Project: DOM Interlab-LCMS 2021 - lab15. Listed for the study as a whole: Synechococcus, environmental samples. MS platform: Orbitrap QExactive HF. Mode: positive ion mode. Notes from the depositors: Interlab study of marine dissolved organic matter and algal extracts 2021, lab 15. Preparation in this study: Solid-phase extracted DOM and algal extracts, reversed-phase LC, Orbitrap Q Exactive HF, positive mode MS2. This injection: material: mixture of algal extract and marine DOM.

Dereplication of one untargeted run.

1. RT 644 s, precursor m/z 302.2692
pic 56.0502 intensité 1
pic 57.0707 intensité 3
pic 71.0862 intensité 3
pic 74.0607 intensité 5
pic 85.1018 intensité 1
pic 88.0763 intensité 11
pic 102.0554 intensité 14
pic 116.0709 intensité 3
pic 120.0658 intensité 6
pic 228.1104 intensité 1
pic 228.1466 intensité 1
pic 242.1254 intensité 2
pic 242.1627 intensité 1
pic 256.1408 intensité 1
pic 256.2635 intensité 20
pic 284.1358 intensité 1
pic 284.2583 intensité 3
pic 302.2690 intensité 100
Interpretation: Likely formula C17H35NO3 ([M+H]+, ion C17H36NO3+). Class: Carboxylic acids and derivatives.
Ranked candidates for C17H35NO3 [M+H]+: CCCCCCCCCCCCCNC(C(=O)O)C(C)O (10%); not listed (90%)
Annotated peaks: 56.0502 C3H6N+; 57.0707 C4H9+; 71.0862 C5H11+; 74.0607 C3H8NO+; 85.1018 C6H13+; 88.0763 C4H10NO+; 102.0554 C4H8NO2+; 116.0709 C5H10NO2+ (C12H26O lost); 120.0658 C4H10NO3+ (C13H26 lost); 256.2635 C16H34NO+ (CH2O2 lost); 284.2583 C17H34NO2+ (H2O lost); 302.2690 precursor

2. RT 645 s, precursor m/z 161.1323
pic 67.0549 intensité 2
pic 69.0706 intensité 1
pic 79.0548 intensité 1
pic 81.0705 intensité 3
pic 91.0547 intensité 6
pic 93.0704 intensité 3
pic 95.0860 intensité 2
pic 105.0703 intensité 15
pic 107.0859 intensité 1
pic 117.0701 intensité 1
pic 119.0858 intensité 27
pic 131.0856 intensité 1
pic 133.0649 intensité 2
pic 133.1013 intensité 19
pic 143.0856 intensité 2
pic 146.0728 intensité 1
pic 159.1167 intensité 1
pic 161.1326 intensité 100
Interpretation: Ion formula C12H17+; adduct and structure open.
Annotated peaks: 67.0549 C5H7+ (C7H10 lost); 69.0706 C5H9+ (C7H8 lost); 79.0548 C6H7+ (C6H10 lost); 81.0705 C6H9+ (C6H8 lost); 91.0547 C7H7+ (C5H10 lost); 93.0704 C7H9+ (C5H8 lost); 95.0860 C7H11+ (C5H6 lost); 105.0703 C8H9+ (C4H8 lost); 107.0859 C8H11+ (C4H6 lost); 119.0858 C9H11+ (C3H6 lost); 133.1013 C10H13+ (C2H4 lost); 161.1326 precursor

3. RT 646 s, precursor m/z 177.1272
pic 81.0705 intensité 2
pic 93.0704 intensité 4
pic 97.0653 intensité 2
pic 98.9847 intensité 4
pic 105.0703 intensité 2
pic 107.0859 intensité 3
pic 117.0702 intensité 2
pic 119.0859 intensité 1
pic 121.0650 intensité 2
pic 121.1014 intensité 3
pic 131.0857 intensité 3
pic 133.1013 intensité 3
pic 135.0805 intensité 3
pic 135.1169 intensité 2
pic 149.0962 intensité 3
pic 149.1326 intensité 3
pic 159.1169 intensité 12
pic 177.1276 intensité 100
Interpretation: Ion formula C12H17O+; adduct and structure open.
Annotated peaks: 81.0705 C6H9+ (C6H8O lost); 93.0704 C7H9+ (C5H8O lost); 97.0653 C6H9O+ (C6H8 lost); 105.0703 C8H9+ (C4H8O lost); 107.0859 C8H11+ (C4H6O lost); 117.0702 C9H9+ (C3H8O lost); 119.0859 C9H11+ (C3H6O lost); 121.0650 C8H9O+ (C4H8 lost); 121.1014 C9H13+ (C3H4O lost); 131.0857 C10H11+ (C2H6O lost); 133.1013 C10H13+ (C2H4O lost); 135.0805 C9H11O+ (C3H6 lost); 135.1169 C10H15+ (C2H2O lost); 149.0962 C10H13O+ (C2H4 lost); 149.1326 C11H17+ (CO lost); 159.1169 C12H15+ (H2O lost); 177.1276 precursor

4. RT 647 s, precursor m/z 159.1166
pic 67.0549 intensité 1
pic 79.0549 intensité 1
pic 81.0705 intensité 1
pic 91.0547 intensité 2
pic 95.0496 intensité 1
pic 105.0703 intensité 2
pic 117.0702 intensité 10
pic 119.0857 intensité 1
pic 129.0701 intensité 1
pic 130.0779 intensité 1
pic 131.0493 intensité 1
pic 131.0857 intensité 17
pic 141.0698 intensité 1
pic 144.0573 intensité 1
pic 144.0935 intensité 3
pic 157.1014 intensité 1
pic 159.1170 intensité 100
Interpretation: Ion formula C12H15+; adduct and structure open.
Annotated peaks: 79.0549 C6H7+ (C6H8 lost); 91.0547 C7H7+ (C5H8 lost); 105.0703 C8H9+ (C4H6 lost); 117.0702 C9H9+ (C3H6 lost); 119.0857 C9H11+ (C3H4 lost); 129.0701 C10H9+ (C2H6 lost); 131.0857 C10H11+ (C2H4 lost); 144.0935 C11H12+•; 159.1170 precursor

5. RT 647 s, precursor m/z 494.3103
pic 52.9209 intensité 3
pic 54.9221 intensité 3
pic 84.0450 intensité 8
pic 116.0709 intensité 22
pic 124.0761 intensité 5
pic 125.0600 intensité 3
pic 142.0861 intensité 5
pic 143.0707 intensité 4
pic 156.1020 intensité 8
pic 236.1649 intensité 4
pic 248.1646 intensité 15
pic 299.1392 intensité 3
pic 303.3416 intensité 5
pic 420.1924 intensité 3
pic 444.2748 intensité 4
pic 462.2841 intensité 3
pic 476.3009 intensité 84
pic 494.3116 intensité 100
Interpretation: Ion formula C27H44NO7+; adduct and structure open.
Annotated peaks: 84.0450 C4H6NO+; 116.0709 C5H10NO2+; 124.0761 C7H10NO+; 142.0861 C7H12NO2+; 143.0707 C7H11O3+; 156.1020 C8H14NO2+; 236.1649 C14H22NO2+; 248.1646 C15H22NO2+; 444.2748 C26H38NO5+ (CH6O2 lost); 476.3009 C27H42NO6+ (H2O lost); 494.3116 precursor

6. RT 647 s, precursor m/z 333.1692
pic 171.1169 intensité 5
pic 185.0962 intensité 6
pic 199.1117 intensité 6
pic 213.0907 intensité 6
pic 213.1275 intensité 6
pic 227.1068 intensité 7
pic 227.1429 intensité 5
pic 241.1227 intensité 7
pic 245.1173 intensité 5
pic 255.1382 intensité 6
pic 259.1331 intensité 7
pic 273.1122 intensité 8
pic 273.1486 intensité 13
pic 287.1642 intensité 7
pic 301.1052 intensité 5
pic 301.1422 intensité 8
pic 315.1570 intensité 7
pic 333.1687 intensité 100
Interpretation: Ion formula C19H25O5+; adduct and structure open.
Annotated peaks: 171.1169 C13H15+ (C6H10O5 lost); 185.0962 C13H13O+ (C6H12O4 lost); 199.1117 C14H15O+ (C5H10O4 lost); 213.0907 C14H13O2+ (C5H12O3 lost); 213.1275 C15H17O+ (C4H8O4 lost); 227.1068 C15H15O2+ (C4H10O3 lost); 227.1429 C16H19O+ (C3H6O4 lost); 241.1227 C16H17O2+ (C3H8O3 lost); 245.1173 C15H17O3+ (C4H8O2 lost); 255.1382 C17H19O2+ (C2H6O3 lost); 259.1331 C16H19O3+ (C3H6O2 lost); 273.1122 C16H17O4+ (C3H8O lost); 273.1486 C17H21O3+ (C2H4O2 lost); 287.1642 C18H23O3+ (CH2O2 lost); 333.1687 precursor

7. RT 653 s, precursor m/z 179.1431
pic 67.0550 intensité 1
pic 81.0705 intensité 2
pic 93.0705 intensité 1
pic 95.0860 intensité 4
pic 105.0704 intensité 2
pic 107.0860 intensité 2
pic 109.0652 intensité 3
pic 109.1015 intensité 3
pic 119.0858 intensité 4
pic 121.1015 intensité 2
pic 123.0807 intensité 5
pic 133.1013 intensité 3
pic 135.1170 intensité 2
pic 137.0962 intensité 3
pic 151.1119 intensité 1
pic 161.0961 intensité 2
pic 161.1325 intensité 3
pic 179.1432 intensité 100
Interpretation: Ion formula C12H19O+; adduct and structure open.
Annotated peaks: 67.0550 C5H7+ (C7H12O lost); 81.0705 C6H9+ (C6H10O lost); 93.0705 C7H9+ (C5H10O lost); 95.0860 C7H11+ (C5H8O lost); 105.0704 C8H9+ (C4H10O lost); 107.0860 C8H11+ (C4H8O lost); 109.0652 C7H9O+ (C5H10 lost); 109.1015 C8H13+ (C4H6O lost); 119.0858 C9H11+ (C3H8O lost); 121.1015 C9H13+ (C3H6O lost); 123.0807 C8H11O+ (C4H8 lost); 133.1013 C10H13+ (C2H6O lost); 135.1170 C10H15+ (C2H4O lost); 137.0962 C9H13O+ (C3H6 lost); 151.1119 C10H15O+ (C2H4 lost); 161.1325 C12H17+ (H2O lost); 179.1432 precursor

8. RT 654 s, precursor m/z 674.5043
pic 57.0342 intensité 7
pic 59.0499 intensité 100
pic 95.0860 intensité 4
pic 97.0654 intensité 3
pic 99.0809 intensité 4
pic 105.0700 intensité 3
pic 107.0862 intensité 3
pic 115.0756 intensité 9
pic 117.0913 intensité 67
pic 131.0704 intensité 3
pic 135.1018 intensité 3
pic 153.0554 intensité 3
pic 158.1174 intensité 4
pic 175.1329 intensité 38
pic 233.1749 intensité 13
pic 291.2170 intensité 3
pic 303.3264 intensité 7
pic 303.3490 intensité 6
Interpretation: PPG (11), CC(O)COC(C)COC(C)COC(C)COC(C)COC(C)COC(C)COC(C)COC(C)COC(C)COC(C)CO; C33H68O12, [M+NH4]+. No standard was run. Class: Organooxygen compounds.
Ranked candidates for C33H68O12 [M+NH4]+: PPG (11), CC(O)COC(C)COC(C)COC(C)COC(C)COC(C)COC(C)COC(C)COC(C)COC(C)COC(C)CO (91%); not listed (9%)
Annotated peaks: 57.0342 C3H5O+; 59.0499 C3H7O+; 115.0756 C6H11O2+; 117.0913 C6H13O2+; 158.1174 C8H16NO2+; 175.1329 C9H19O3+; 233.1749 C12H25O4+

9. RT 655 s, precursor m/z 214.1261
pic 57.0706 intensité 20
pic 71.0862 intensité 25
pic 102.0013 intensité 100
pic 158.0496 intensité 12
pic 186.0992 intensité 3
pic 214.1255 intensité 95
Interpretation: Octhilinone, CCCCCCCCn1sccc1=O; C11H19NOS, [M+H]+. No standard was run.
Ranked candidates for C11H19NOS [M+H]+: Octhilinone, CCCCCCCCn1sccc1=O (96%); not listed (4%)
Annotated peaks: 57.0706 C4H9+ (C7H11NOS lost); 71.0862 C5H11+ (C6H9NOS lost); 102.0013 C3H4NOS+ (C8H16 lost); 214.1255 precursor

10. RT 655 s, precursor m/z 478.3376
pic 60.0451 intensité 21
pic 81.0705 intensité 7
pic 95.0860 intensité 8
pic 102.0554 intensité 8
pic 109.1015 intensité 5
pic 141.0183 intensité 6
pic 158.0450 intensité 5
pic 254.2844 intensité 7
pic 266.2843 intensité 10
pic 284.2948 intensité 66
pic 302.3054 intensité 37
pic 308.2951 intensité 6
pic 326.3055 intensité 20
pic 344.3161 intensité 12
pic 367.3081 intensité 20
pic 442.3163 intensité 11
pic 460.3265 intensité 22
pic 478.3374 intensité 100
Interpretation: Likely formula C24H47NO8 ([M+H]+, ion C24H48NO8+).
Annotated peaks: 60.0451 C2H6NO+; 81.0705 C6H9+; 95.0860 C7H11+; 102.0554 C4H8NO2+; 109.1015 C8H13+; 141.0183 C6H5O4+; 158.0450 C6H8NO4+; 254.2844 C17H36N+; 266.2843 C18H36N+; 284.2948 C18H38NO+ (C6H10O7 lost); 302.3054 C18H40NO2+ (C6H8O6 lost); 308.2951 C20H38NO+ (C4H10O7 lost); 326.3055 C20H40NO2+ (C4H8O6 lost); 344.3161 C20H42NO3+ (C4H6O5 lost); 442.3163 C24H44NO6+ (2 H2O lost); 478.3374 precursor

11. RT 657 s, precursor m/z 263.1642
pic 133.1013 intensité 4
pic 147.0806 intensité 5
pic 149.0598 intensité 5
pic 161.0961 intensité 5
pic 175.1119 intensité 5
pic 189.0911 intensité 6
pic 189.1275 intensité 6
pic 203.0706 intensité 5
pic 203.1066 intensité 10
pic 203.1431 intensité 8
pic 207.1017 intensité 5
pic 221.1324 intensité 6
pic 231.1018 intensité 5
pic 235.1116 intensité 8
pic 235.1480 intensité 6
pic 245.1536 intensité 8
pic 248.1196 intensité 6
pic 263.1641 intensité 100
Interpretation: Ion formula C16H23O3+; adduct and structure open.
Annotated peaks: 133.1013 C10H13+ (C6H10O3 lost); 147.0806 C10H11O+ (C6H12O2 lost); 149.0598 C9H9O2+ (C7H14O lost); 161.0961 C11H13O+ (C5H10O2 lost); 175.1119 C12H15O+ (C4H8O2 lost); 189.0911 C12H13O2+ (C4H10O lost); 189.1275 C13H17O+ (C3H6O2 lost); 203.1066 C13H15O2+ (C3H8O lost); 203.1431 C14H19O+ (C2H4O2 lost); 207.1017 C12H15O3+ (C4H8 lost); 245.1536 C16H21O2+ (H2O lost); 263.1641 precursor

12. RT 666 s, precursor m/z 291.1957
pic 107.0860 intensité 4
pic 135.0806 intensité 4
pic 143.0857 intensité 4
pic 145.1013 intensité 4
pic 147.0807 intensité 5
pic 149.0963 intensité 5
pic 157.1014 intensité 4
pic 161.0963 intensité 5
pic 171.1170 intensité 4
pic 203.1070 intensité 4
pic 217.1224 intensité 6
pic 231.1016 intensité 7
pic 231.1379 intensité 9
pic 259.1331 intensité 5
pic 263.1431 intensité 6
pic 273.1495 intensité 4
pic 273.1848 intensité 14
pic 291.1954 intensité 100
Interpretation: Ion formula C18H27O3+; adduct and structure open.
Annotated peaks: 107.0860 C8H11+ (C10H16O3 lost); 135.0806 C9H11O+ (C9H16O2 lost); 143.0857 C11H11+ (C7H16O3 lost); 145.1013 C11H13+ (C7H14O3 lost); 147.0807 C10H11O+ (C8H16O2 lost); 149.0963 C10H13O+ (C8H14O2 lost); 157.1014 C12H13+ (C6H14O3 lost); 161.0963 C11H13O+ (C7H14O2 lost); 171.1170 C13H15+ (C5H12O3 lost); 203.1070 C13H15O2+ (C5H12O lost); 217.1224 C14H17O2+ (C4H10O lost); 231.1379 C15H19O2+ (C3H8O lost); 273.1848 C18H25O2+ (H2O lost); 291.1954 precursor

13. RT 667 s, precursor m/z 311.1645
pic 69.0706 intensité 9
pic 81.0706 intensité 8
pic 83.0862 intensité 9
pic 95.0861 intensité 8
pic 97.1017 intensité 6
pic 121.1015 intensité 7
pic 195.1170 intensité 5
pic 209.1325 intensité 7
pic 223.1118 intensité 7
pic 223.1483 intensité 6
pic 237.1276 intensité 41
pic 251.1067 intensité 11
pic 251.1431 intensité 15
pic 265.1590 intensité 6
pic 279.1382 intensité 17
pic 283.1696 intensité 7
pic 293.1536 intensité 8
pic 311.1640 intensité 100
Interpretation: Ion formula C20H23O3+; adduct and structure open.
Annotated peaks: 69.0706 C5H9+; 81.0706 C6H9+; 83.0862 C6H11+; 95.0861 C7H11+; 97.1017 C7H13+; 121.1015 C9H13+ (C11H10O3 lost); 195.1170 C15H15+ (C5H8O3 lost); 209.1325 C16H17+ (C4H6O3 lost); 223.1118 C16H15O+ (C4H8O2 lost); 223.1483 C17H19+ (C3H4O3 lost); 237.1276 C17H17O+ (C3H6O2 lost); 251.1067 C17H15O2+ (C3H8O lost); 251.1431 C18H19O+ (C2H4O2 lost); 265.1590 C19H21O+ (CH2O2 lost); 279.1382 C19H19O2+ (CH4O lost); 283.1696 C19H23O2+ (CO lost); 293.1536 C20H21O2+ (H2O lost); 311.1640 precursor

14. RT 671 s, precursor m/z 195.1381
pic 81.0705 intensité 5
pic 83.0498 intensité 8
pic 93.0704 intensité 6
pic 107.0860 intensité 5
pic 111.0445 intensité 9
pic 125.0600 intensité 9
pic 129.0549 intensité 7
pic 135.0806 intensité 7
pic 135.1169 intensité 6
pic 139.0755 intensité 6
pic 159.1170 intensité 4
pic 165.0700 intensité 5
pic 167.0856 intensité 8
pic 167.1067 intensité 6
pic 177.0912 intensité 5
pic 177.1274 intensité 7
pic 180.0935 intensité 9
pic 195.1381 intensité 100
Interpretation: Ion formula C12H19O2+; adduct and structure open.
Annotated peaks: 81.0705 C6H9+ (C6H10O2 lost); 83.0498 C5H7O+ (C7H12O lost); 93.0704 C7H9+ (C5H10O2 lost); 107.0860 C8H11+ (C4H8O2 lost); 111.0445 C6H7O2+ (C6H12 lost); 125.0600 C7H9O2+ (C5H10 lost); 135.0806 C9H11O+ (C3H8O lost); 135.1169 C10H15+ (C2H4O2 lost); 139.0755 C8H11O2+ (C4H8 lost); 159.1170 C12H15+ (2 H2O lost); 167.1067 C10H15O2+ (C2H4 lost); 177.1274 C12H17O+ (H2O lost); 195.1381 precursor

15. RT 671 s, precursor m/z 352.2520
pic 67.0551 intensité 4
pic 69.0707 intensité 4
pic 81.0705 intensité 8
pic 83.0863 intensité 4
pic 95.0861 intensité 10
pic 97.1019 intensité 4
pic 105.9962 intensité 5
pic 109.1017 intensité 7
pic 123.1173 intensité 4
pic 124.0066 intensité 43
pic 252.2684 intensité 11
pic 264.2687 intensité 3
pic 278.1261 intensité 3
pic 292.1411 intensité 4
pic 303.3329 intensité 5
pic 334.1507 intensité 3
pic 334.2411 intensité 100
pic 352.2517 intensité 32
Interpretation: Likely formula C17H37NO4S ([M+H]+, ion C17H38NO4S+). Class: Organic sulfonic acids and derivatives.
Ranked candidates for C17H37NO4S [M+H]+: Capnine, CC(C)CCCCCCCCCCCC(O)C(N)CS(=O)(=O)O (30%); CCCCCCCCCCCCCCC(O)C(N)CS(=O)(=O)O (in silico) (8%); not listed (62%)
Annotated peaks: 69.0707 C5H9+; 81.0705 C6H9+; 83.0863 C6H11+; 95.0861 C7H11+; 105.9962 C2H4NO2S+; 109.1017 C8H13+; 124.0066 C2H6NO3S+; 252.2684 C17H34N+ (H4O4S lost); 334.2411 C17H36NO3S+ (H2O lost); 352.2517 precursor

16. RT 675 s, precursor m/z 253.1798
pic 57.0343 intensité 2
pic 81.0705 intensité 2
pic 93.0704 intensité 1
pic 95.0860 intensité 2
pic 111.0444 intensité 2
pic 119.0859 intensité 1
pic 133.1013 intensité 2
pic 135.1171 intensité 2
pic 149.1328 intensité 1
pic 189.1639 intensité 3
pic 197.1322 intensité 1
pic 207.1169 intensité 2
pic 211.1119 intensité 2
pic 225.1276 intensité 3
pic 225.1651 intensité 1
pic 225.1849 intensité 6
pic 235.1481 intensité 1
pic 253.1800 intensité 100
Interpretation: Ion formula C15H25O3+; adduct and structure open.
Annotated peaks: 57.0343 C3H5O+ (C12H20O2 lost); 81.0705 C6H9+ (C9H16O3 lost); 93.0704 C7H9+ (C8H16O3 lost); 95.0860 C7H11+ (C8H14O3 lost); 111.0444 C6H7O2+ (C9H18O lost); 119.0859 C9H11+ (C6H14O3 lost); 133.1013 C10H13+ (C5H12O3 lost); 135.1171 C10H15+ (C5H10O3 lost); 149.1328 C11H17+ (C4H8O3 lost); 189.1639 C14H21+ (CH2O2 + H2O lost); 225.1849 C14H25O2+ (CO lost); 253.1800 precursor

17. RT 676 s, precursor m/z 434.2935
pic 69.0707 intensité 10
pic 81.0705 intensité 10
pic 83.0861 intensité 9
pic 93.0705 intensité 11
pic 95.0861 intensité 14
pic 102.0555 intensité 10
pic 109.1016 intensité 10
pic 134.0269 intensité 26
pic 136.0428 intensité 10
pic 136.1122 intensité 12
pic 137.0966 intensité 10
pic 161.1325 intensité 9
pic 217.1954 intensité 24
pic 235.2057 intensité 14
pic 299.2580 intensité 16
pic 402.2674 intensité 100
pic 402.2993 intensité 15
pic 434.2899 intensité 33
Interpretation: Likely formula C22H43NO5S ([M+H]+, ion C22H44NO5S+). Class: Carboxylic acids and derivatives.
Annotated peaks: 69.0707 C5H9+; 81.0705 C6H9+; 83.0861 C6H11+; 93.0705 C7H9+; 95.0861 C7H11+; 102.0555 C4H8NO2+; 109.1016 C8H13+; 134.0269 C4H8NO2S+; 136.0428 C4H10NO2S+; 136.1122 C9H14N+; 137.0966 C9H13O+; 161.1325 C12H17+; 217.1954 C16H25+; 235.2057 C16H27O+ (C6H17NO4S lost); 299.2580 C18H35O3+ (C4H9NO2S lost); 402.2674 C21H40NO4S+ (CH4O lost); 434.2899 precursor

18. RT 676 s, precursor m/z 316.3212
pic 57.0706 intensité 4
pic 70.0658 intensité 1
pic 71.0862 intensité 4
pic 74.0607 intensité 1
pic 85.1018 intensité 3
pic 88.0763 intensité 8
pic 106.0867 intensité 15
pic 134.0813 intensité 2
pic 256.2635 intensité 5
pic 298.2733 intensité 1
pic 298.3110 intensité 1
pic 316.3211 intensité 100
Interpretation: Ion formula C19H42NO2+; adduct and structure open.
Annotated peaks: 57.0706 C4H9+; 71.0862 C5H11+; 85.1018 C6H13+; 256.2635 C16H34NO+ (C3H8O lost); 316.3211 precursor

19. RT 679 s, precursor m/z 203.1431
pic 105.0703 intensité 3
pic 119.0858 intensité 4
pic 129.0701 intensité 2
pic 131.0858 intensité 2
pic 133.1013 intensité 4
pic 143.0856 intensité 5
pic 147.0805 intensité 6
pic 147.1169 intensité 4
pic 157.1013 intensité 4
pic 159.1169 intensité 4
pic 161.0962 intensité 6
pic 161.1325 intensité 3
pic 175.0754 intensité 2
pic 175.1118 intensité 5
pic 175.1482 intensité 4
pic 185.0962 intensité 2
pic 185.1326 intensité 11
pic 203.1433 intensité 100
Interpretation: Ion formula C14H19O+; adduct and structure open.
Annotated peaks: 105.0703 C8H9+ (C6H10O lost); 119.0858 C9H11+ (C5H8O lost); 129.0701 C10H9+ (C4H10O lost); 131.0858 C10H11+ (C4H8O lost); 133.1013 C10H13+ (C4H6O lost); 143.0856 C11H11+ (C3H8O lost); 147.0805 C10H11O+ (C4H8 lost); 147.1169 C11H15+ (C3H4O lost); 157.1013 C12H13+ (C2H6O lost); 159.1169 C12H15+ (C2H4O lost); 161.0962 C11H13O+ (C3H6 lost); 161.1325 C12H17+ (C2H2O lost); 175.1118 C12H15O+ (C2H4 lost); 175.1482 C13H19+ (CO lost); 185.1326 C14H17+ (H2O lost); 203.1433 precursor

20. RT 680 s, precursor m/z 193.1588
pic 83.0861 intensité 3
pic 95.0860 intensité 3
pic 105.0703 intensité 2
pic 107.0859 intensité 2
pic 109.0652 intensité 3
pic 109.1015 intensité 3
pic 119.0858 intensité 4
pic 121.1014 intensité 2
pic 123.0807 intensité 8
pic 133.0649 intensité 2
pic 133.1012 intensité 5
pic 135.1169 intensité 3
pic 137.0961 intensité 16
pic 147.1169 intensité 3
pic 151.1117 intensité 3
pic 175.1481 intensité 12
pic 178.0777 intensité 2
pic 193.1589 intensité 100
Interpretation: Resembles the [M+H]+ spectrum of alpha-Cyperone (C=C(C)C1C=C2C(C)C(=O)CCC2(C)CC1, m/z 219.1743); the precursor differs by -C2H2. That gives C13H20O ([M+H]+). Most simply C2H2 fewer, position undetermined. The scaffold is a hypothesis.
Annotated peaks: 83.0861 C6H11+ (C7H10O lost); 95.0860 C7H11+ (C6H10O lost); 105.0703 C8H9+ (C5H12O lost); 107.0859 C8H11+ (C5H10O lost); 109.0652 C7H9O+ (C6H12 lost); 109.1015 C8H13+ (C5H8O lost); 119.0858 C9H11+ (C4H10O lost); 121.1014 C9H13+ (C4H8O lost); 123.0807 C8H11O+ (C5H10 lost); 133.1012 C10H13+ (C3H8O lost); 135.1169 C10H15+ (C3H6O lost); 137.0961 C9H13O+ (C4H8 lost); 147.1169 C11H15+ (C2H6O lost); 151.1117 C10H15O+ (C3H6 lost); 175.1481 C13H19+ (H2O lost); 193.1589 precursor

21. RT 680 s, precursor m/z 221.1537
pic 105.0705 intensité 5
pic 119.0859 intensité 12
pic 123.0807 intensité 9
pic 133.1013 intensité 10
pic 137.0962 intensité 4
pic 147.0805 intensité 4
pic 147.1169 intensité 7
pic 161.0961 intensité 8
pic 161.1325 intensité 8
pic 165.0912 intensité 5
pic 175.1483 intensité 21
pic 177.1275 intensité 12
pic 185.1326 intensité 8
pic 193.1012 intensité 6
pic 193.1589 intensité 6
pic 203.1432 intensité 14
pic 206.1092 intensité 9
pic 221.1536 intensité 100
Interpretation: Ion formula C14H21O2+; adduct and structure open.
Annotated peaks: 105.0705 C8H9+ (C6H12O2 lost); 119.0859 C9H11+ (C5H10O2 lost); 123.0807 C8H11O+ (C6H10O lost); 133.1013 C10H13+ (C4H8O2 lost); 137.0962 C9H13O+ (C5H8O lost); 147.0805 C10H11O+ (C4H10O lost); 147.1169 C11H15+ (C3H6O2 lost); 161.0961 C11H13O+ (C3H8O lost); 161.1325 C12H17+ (C2H4O2 lost); 165.0912 C10H13O2+ (C4H8 lost); 175.1483 C13H19+ (CH2O2 lost); 177.1275 C12H17O+ (C2H4O lost); 185.1326 C14H17+ (2 H2O lost); 193.1589 C13H21O+ (CO lost); 203.1432 C14H19O+ (H2O lost); 221.1536 precursor

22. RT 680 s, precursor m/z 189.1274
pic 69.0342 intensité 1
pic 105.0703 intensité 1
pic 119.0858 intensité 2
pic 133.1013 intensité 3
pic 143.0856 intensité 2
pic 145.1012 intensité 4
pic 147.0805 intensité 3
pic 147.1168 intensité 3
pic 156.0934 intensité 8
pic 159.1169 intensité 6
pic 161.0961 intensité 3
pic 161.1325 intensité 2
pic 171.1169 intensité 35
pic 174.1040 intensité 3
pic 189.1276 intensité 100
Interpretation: Ion formula C13H17O+; adduct and structure open.
Annotated peaks: 105.0703 C8H9+ (C5H8O lost); 119.0858 C9H11+ (C4H6O lost); 133.1013 C10H13+ (C3H4O lost); 143.0856 C11H11+ (C2H6O lost); 145.1012 C11H13+ (C2H4O lost); 147.0805 C10H11O+ (C3H6 lost); 147.1168 C11H15+ (C2H2O lost); 156.0934 C12H12+•; 159.1169 C12H15+ (CH2O lost); 161.0961 C11H13O+ (C2H4 lost); 161.1325 C12H17+ (CO lost); 171.1169 C13H15+ (H2O lost); 189.1276 precursor

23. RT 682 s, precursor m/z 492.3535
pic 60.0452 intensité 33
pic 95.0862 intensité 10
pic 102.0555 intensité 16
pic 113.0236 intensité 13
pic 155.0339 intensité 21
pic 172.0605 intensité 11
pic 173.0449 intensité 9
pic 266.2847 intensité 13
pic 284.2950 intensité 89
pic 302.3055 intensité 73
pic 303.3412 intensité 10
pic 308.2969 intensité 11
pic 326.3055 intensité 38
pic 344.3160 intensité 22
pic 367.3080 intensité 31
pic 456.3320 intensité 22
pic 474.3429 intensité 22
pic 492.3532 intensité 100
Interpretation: Likely formula C25H49NO8 ([M+H]+, ion C25H50NO8+).
Annotated peaks: 60.0452 C2H6NO+; 95.0862 C7H11+; 102.0555 C4H8NO2+; 113.0236 C5H5O3+; 155.0339 C7H7O4+; 172.0605 C7H10NO4+; 173.0449 C7H9O5+; 266.2847 C18H36N+; 284.2950 C18H38NO+; 302.3055 C18H40NO2+ (C7H10O6 lost); 326.3055 C20H40NO2+ (C5H10O6 lost); 344.3160 C20H42NO3+ (C5H8O5 lost); 456.3320 C25H46NO6+ (2 H2O lost); 474.3429 C25H48NO7+ (H2O lost); 492.3532 precursor

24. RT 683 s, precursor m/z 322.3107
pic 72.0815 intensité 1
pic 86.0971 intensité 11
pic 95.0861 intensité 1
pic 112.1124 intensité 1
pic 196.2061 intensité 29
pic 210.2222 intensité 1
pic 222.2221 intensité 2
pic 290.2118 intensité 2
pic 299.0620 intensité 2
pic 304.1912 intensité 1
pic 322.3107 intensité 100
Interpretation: Best ion formula, uncertain: C21H40NO+.
Annotated peaks: 86.0971 C5H12N+; 196.2061 C13H26N+ (C8H14O lost); 222.2221 C15H28N+ (C6H12O lost); 322.3107 precursor

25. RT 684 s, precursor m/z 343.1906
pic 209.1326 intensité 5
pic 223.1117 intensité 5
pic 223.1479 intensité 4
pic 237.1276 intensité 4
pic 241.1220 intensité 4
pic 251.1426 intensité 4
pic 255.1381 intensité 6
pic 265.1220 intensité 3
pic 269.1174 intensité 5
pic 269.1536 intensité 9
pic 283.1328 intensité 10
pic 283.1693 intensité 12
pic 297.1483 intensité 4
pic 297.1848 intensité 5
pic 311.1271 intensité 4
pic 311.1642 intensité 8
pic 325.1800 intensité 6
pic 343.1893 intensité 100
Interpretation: Ion formula C21H27O4+; adduct and structure open.
Annotated peaks: 209.1326 C16H17+ (C5H10O4 lost); 223.1117 C16H15O+ (C5H12O3 lost); 223.1479 C17H19+ (C4H8O4 lost); 237.1276 C17H17O+ (C4H10O3 lost); 241.1220 C16H17O2+ (C5H10O2 lost); 255.1381 C17H19O2+ (C4H8O2 lost); 265.1220 C18H17O2+ (C3H10O2 lost); 269.1174 C17H17O3+ (C4H10O lost); 269.1536 C18H21O2+ (C3H6O2 lost); 283.1328 C18H19O3+ (C3H8O lost); 283.1693 C19H23O2+ (C2H4O2 lost); 297.1483 C19H21O3+ (C2H6O lost); 297.1848 C20H25O2+ (CH2O2 lost); 311.1642 C20H23O3+ (CH4O lost); 325.1800 C21H25O3+ (H2O lost); 343.1893 precursor

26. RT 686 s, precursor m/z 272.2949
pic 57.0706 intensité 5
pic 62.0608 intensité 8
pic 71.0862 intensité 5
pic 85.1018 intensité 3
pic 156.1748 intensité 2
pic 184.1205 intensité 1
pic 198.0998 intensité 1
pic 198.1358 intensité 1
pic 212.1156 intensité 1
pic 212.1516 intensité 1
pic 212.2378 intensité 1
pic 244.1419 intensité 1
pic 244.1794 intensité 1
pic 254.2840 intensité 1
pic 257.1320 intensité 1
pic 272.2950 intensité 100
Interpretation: Likely formula C17H37NO ([M+H]+, ion C17H38NO+).
Ranked candidates for C17H37NO [M+H]+: CCCCCCCCCCCCCC(C)NCCO (in silico) (12%); 2-pentadecoxyethanamine, CCCCCCCCCCCCCCCOCCN (10%); not listed (78%)
Annotated peaks: 57.0706 C4H9+; 62.0608 C2H8NO+; 71.0862 C5H11+; 85.1018 C6H13+ (C11H25NO lost); 156.1748 C10H22N+ (C7H16O lost); 212.2378 C14H30N+ (C3H8O lost); 254.2840 C17H36N+ (H2O lost); 272.2950 precursor

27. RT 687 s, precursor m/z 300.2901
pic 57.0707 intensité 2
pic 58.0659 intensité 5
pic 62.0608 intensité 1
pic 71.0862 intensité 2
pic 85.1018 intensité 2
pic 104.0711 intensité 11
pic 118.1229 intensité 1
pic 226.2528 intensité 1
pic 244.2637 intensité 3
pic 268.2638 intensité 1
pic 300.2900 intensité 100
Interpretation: Ion formula C18H38NO2+; adduct and structure open.
Ranked candidates: laurcetium, CCCCCCCCCCCC[N+](C)(C)CC(=O)OCC as [M]+ (6%); carboxymethyl-dimethyl-tetradecylazanium, CCCCCCCCCCCCCC[N+](C)(C)CC(=O)O as [M+H]+ (4%); not listed (90%)
Annotated peaks: 57.0707 C4H9+; 58.0659 C3H8N+; 62.0608 C2H8NO+; 71.0862 C5H11+; 85.1018 C6H13+; 104.0711 C4H10NO2+ (C14H28 lost); 118.1229 C6H16NO+ (C12H22O lost); 226.2528 C15H32N+ (C3H6O2 lost); 244.2637 C15H34NO+ (C3H4O lost); 268.2638 C17H34NO+ (CH4O lost); 300.2900 precursor

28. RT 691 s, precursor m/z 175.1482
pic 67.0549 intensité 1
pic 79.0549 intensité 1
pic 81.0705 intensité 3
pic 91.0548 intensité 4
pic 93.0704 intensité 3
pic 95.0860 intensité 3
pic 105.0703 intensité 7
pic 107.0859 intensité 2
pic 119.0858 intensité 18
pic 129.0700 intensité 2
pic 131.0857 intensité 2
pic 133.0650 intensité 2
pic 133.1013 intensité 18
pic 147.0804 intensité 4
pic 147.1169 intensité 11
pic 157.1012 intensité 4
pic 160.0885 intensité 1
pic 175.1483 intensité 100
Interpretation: Ion formula C13H19+; adduct and structure open.
Ranked candidates for C13H20O [M+H-H2O]+: 2,5,5-trimethyl-1,3,6,7-tetrahydronaphthalen-2-ol, CC1(O)CC=C2C(=CCCC2(C)C)C1 (12%); CC1=CC2=CC(O)CC(C)(C)C2CC1 (in silico) (3%); not listed (85%)
Annotated peaks: 67.0549 C5H7+ (C8H12 lost); 79.0549 C6H7+ (C7H12 lost); 81.0705 C6H9+ (C7H10 lost); 91.0548 C7H7+ (C6H12 lost); 93.0704 C7H9+ (C6H10 lost); 95.0860 C7H11+ (C6H8 lost); 105.0703 C8H9+ (C5H10 lost); 107.0859 C8H11+ (C5H8 lost); 119.0858 C9H11+ (C4H8 lost); 131.0857 C10H11+ (C3H8 lost); 133.1013 C10H13+ (C3H6 lost); 147.1169 C11H15+ (C2H4 lost); 175.1483 precursor

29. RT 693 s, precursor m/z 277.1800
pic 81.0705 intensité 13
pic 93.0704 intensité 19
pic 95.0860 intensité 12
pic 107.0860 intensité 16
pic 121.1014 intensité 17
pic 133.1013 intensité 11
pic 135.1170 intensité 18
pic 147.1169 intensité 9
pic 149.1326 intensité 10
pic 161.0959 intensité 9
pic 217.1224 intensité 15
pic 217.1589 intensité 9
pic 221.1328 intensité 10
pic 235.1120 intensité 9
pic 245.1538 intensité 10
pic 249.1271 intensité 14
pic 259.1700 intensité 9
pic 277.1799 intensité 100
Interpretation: Ion formula C17H25O3+; adduct and structure open.
Annotated peaks: 81.0705 C6H9+ (C11H16O3 lost); 93.0704 C7H9+ (C10H16O3 lost); 95.0860 C7H11+ (C10H14O3 lost); 107.0860 C8H11+ (C9H14O3 lost); 121.1014 C9H13+ (C8H12O3 lost); 133.1013 C10H13+ (C7H12O3 lost); 135.1170 C10H15+ (C7H10O3 lost); 147.1169 C11H15+ (C6H10O3 lost); 149.1326 C11H17+ (C6H8O3 lost); 161.0959 C11H13O+ (C6H12O2 lost); 217.1224 C14H17O2+ (C3H8O lost); 217.1589 C15H21O+ (C2H4O2 lost); 245.1538 C16H21O2+ (CH4O lost); 259.1700 C17H23O2+ (H2O lost); 277.1799 precursor
